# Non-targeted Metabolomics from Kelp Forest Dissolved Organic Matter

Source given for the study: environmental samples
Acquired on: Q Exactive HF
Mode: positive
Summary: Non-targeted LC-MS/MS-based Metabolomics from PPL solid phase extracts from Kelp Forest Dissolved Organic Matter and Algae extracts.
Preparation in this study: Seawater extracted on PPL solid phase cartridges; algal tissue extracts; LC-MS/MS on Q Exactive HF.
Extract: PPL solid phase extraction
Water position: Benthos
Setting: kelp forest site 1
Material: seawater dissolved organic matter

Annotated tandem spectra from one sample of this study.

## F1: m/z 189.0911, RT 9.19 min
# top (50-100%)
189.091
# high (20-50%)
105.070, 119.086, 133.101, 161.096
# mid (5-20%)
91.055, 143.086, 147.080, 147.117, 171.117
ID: The ion is C12H13O2+. (p = 0.99).
Peak formulas, by exact mass: m/z 189.091 precursor; m/z 161.096 C11H13O+ loss of CO; m/z 147.080 C10H11O+ loss of C2H2O; m/z 143.086 C11H11+ loss of CH2O2; m/z 133.101 C10H13+ loss of C2O2; m/z 119.086 C9H11+ loss of C3H2O2; m/z 105.070 C8H9+ loss of C4H4O2; m/z 91.055 C7H7+ loss of C5H6O2

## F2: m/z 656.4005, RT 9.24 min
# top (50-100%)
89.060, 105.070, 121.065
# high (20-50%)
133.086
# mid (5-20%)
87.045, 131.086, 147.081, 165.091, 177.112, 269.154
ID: Ion C34H58NO11+, likely [M+NH4]+ of C34H54O11; structure open. (p = 0.97).
Structure candidates for C34H54O11 [M+NH4]+, most likely first: CC(c1ccccc1)c1ccc(OCCOCCOCCOCCOCCOCCOCCOCCOCCOCCO)cc1 (in silico) (0.08); CC(c1ccccc1)c1ccccc1OCCOCCOCCOCCOCCOCCOCCOCCOCCOCCO (in silico) (0.03); something else (0.89)
Peak formulas, by exact mass: m/z 269.154 C18H21O2+; m/z 177.112 C8H17O4+; m/z 165.091 C10H13O2+; m/z 147.081 C10H11O+; m/z 133.086 C6H13O3+; m/z 131.086 C10H11+; m/z 121.065 C8H9O+; m/z 105.070 C8H9+; m/z 89.060 C4H9O2+; m/z 87.045 C4H7O2+

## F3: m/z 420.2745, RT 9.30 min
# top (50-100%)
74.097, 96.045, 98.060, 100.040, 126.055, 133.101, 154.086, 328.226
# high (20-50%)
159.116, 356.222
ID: The ion is C24H38NO5+. (p = 0.97).
Peak formulas, by exact mass: m/z 356.222 C22H30NO3+ loss of C2H8O2; m/z 159.116 C12H15+; m/z 154.086 C8H12NO2+; m/z 133.101 C10H13+; m/z 126.055 C6H8NO2+; m/z 100.040 C4H6NO2+; m/z 98.060 C5H8NO+; m/z 96.045 C5H6NO+; m/z 74.097 C4H12N+

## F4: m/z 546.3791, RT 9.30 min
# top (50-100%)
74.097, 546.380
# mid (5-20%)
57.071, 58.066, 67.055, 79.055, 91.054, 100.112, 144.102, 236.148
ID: The ion is C32H52NO6+. (p = 0.93).
Peak formulas, by exact mass: m/z 546.380 precursor; m/z 144.102 C7H14NO2+; m/z 100.112 C6H14N+; m/z 91.054 C7H7+; m/z 79.055 C6H7+; m/z 74.097 C4H12N+; m/z 67.055 C5H7+; m/z 58.066 C3H8N+; m/z 57.071 C4H9+

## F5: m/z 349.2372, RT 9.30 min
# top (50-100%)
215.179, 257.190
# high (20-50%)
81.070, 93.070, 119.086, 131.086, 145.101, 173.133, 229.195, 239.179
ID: The ion is C21H33O4+. (p = 1.00).
Peak formulas, by exact mass: m/z 257.190 C18H25O+ loss of C3H8O3; m/z 229.195 C17H25+ loss of C4H8O4; m/z 215.179 C16H23+ loss of C5H10O4; m/z 173.133 C13H17+ loss of C8H16O4; m/z 145.101 C11H13+; m/z 131.086 C10H11+; m/z 119.086 C9H11+; m/z 93.070 C7H9+; m/z 81.070 C6H9+

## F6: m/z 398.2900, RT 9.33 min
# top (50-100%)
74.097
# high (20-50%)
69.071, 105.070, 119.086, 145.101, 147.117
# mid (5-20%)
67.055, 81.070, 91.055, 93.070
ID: The ion is C22H40NO5+. (p = 1.00).
Peak formulas, by exact mass: m/z 147.117 C11H15+; m/z 145.101 C11H13+; m/z 119.086 C9H11+; m/z 105.070 C8H9+; m/z 93.070 C7H9+; m/z 91.055 C7H7+; m/z 81.070 C6H9+; m/z 69.071 C5H9+; m/z 67.055 C5H7+

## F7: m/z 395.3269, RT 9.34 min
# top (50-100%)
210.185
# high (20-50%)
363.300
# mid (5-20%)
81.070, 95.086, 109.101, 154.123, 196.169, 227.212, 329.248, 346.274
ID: Ion C23H43N2O3+, likely [M+H]+ of C23H42N2O3; structure open. (p = 0.93).
Peak formulas, by exact mass: m/z 227.212 C13H27N2O+ loss of C10H16O2; m/z 210.185 C13H24NO+ loss of C10H19NO2; m/z 196.169 C12H22NO+ loss of C11H21NO2; m/z 154.123 C9H16NO+; m/z 109.101 C8H13+; m/z 95.086 C7H11+; m/z 81.070 C6H9+

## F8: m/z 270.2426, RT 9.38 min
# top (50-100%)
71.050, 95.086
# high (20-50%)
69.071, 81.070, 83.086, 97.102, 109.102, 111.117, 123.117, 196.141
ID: The ion is C16H32NO2+. (p = 0.99).
Peak formulas, by exact mass: m/z 123.117 C9H15+ loss of C7H17NO2; m/z 111.117 C8H15+ loss of C8H17NO2; m/z 109.102 C8H13+ loss of C8H19NO2; m/z 97.102 C7H13+ loss of C9H19NO2; m/z 95.086 C7H11+ loss of C9H21NO2; m/z 83.086 C6H11+ loss of C10H21NO2; m/z 81.070 C6H9+ loss of C10H23NO2; m/z 71.050 C4H7O+ loss of C12H25NO; m/z 69.071 C5H9+

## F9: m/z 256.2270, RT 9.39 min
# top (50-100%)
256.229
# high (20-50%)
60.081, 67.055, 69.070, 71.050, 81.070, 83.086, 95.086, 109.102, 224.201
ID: The ion is C15H30NO2+. (p = 0.98).
Peak formulas, by exact mass: m/z 256.229 precursor; m/z 224.201 C14H26NO+ loss of CH4O; m/z 109.102 C8H13+ loss of C7H17NO2; m/z 95.086 C7H11+ loss of C8H19NO2; m/z 83.086 C6H11+ loss of C9H19NO2; m/z 81.070 C6H9+ loss of C9H21NO2; m/z 71.050 C4H7O+ loss of C11H23NO; m/z 69.070 C5H9+ loss of C10H21NO2; m/z 67.055 C5H7+ loss of C10H23NO2

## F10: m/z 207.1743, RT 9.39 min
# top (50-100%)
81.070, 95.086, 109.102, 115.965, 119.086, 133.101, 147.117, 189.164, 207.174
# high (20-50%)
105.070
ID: The ion is C14H23O+. (p = 1.00).
Peak formulas, by exact mass: m/z 207.174 precursor; m/z 189.164 C14H21+ loss of H2O; m/z 147.117 C11H15+ loss of C3H8O; m/z 133.101 C10H13+ loss of C4H10O; m/z 119.086 C9H11+ loss of C5H12O; m/z 109.102 C8H13+ loss of C6H10O; m/z 105.070 C8H9+ loss of C6H14O; m/z 95.086 C7H11+ loss of C7H12O; m/z 81.070 C6H9+ loss of C8H14O

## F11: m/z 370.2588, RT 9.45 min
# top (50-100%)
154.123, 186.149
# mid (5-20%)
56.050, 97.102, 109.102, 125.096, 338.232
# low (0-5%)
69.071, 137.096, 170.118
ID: Ion C20H36NO5+, likely [M+H]+ of C20H35NO5; structure open. (p = 0.92).
Peak formulas, by exact mass: m/z 186.149 C10H20NO2+ loss of C10H16O3; m/z 170.118 C9H16NO2+; m/z 154.123 C9H16NO+; m/z 137.096 C9H13O+; m/z 125.096 C8H13O+; m/z 109.102 C8H13+; m/z 97.102 C7H13+; m/z 69.071 C5H9+; m/z 56.050 C3H6N+

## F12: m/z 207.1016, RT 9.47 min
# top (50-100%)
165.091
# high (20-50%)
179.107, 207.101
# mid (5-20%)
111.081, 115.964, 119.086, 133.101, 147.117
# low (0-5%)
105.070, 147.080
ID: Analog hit: 3-(2-hydroxyphenyl)propanoate | O=C(O)CCc1ccccc1O | [M+H-H2O]+ | delta +58.0419 | +C3H6O. (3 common, 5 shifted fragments) That gives C12H15O3+. The formula is firmer than the structure.
Peak formulas, by exact mass: m/z 207.101 precursor; m/z 179.107 C11H15O2+ loss of CO; m/z 165.091 C10H13O2+ loss of C2H2O; m/z 111.081 C7H11O+ loss of C5H4O2
